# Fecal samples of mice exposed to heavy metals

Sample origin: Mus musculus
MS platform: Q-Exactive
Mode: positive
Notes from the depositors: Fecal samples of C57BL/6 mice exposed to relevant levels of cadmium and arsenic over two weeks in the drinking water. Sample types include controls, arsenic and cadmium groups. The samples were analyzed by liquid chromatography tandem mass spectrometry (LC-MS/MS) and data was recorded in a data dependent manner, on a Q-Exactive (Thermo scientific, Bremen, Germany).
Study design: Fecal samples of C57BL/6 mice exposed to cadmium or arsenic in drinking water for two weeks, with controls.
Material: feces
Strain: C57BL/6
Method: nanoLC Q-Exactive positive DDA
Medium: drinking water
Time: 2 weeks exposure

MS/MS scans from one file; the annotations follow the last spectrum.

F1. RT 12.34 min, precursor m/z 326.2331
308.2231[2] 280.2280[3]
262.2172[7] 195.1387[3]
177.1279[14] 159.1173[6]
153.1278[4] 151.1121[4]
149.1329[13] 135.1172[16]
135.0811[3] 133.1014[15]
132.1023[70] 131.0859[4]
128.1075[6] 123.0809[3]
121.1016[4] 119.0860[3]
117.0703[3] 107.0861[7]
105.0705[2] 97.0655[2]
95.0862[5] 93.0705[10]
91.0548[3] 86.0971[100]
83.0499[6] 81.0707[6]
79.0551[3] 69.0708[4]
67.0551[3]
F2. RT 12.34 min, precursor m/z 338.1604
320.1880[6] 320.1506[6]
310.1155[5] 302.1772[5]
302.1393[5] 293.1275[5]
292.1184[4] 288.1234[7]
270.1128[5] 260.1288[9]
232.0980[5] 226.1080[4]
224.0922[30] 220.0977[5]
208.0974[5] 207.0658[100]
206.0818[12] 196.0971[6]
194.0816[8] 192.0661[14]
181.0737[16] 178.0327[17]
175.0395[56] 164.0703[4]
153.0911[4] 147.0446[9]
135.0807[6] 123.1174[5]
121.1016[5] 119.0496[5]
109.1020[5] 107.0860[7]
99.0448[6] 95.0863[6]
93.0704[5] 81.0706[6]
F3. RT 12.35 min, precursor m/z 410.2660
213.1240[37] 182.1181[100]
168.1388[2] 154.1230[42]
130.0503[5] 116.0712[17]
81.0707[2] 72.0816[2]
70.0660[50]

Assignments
F1 (326.2331): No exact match. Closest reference: JA-L-Ile, CCC=CCC1C(=O)CCC1CC(=O)NC(C(=O)O)C(C)CC ([M+H]+ 324.2169), shifted by +2.0157 (+H2). So [M+H]+ of C18H31NO4. Treat the relationship as a lead only.
Peak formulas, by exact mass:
308.2231 = C18H30NO3+
280.2280 = C17H30NO2+
262.2172 = C17H28NO+
195.1387 = C12H19O2+
177.1279 = C12H17O+
153.1278 = C10H17O+
151.1121 = C10H15O+
149.1329 = C11H17+
135.1172 = C10H15+
133.1014 = C10H13+
132.1023 = C6H14NO2+
131.0859 = C10H11+
128.1075 = C7H14NO+
123.0809 = C8H11O+
121.1016 = C9H13+
119.0860 = C9H11+
107.0861 = C8H11+
105.0705 = C8H9+
97.0655 = C6H9O+
95.0862 = C7H11+
93.0705 = C7H9+
91.0548 = C7H7+
86.0971 = C5H12N+
83.0499 = C5H7O+
81.0707 = C6H9+
79.0551 = C6H7+
69.0708 = C5H9+
67.0551 = C5H7+
F2 (338.1604): Ion C17H24NO6+, likely [M+H]+ of C17H23NO6; structure open.
Peak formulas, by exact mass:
320.1506 = C17H22NO5+
302.1393 = C17H20NO4+
292.1184 = C15H18NO5+
288.1234 = C16H18NO4+
270.1128 = C16H16NO3+
260.1288 = C15H18NO3+
232.0980 = C13H14NO3+
226.1080 = C11H16NO4+
224.0922 = C11H14NO4+
220.0977 = C12H14NO3+
208.0974 = C11H14NO3+
207.0658 = C11H11O4+
206.0818 = C11H12NO3+
196.0971 = C10H14NO3+
194.0816 = C10H12NO3+
192.0661 = C10H10NO3+
181.0737 = C9H11NO3+•
175.0395 = C10H7O3+
164.0703 = C9H10NO2+
153.0911 = C9H13O2+
147.0446 = C9H7O2+
135.0807 = C9H11O+
123.1174 = C9H15+
121.1016 = C9H13+
119.0496 = C8H7O+
109.1020 = C8H13+
107.0860 = C8H11+
99.0448 = C5H7O2+
95.0863 = C7H11+
93.0704 = C7H9+
81.0706 = C6H9+
F3 (410.2660): Ion C21H36N3O5+, likely [M+H]+ of C21H35N3O5; structure open. Class: Polypeptides. (p = 0.94).
Peak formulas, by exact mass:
213.1240 = C10H17N2O3+
182.1181 = C10H16NO2+
154.1230 = C9H16NO+
130.0503 = C5H8NO3+
116.0712 = C5H10NO2+
70.0660 = C4H8N+
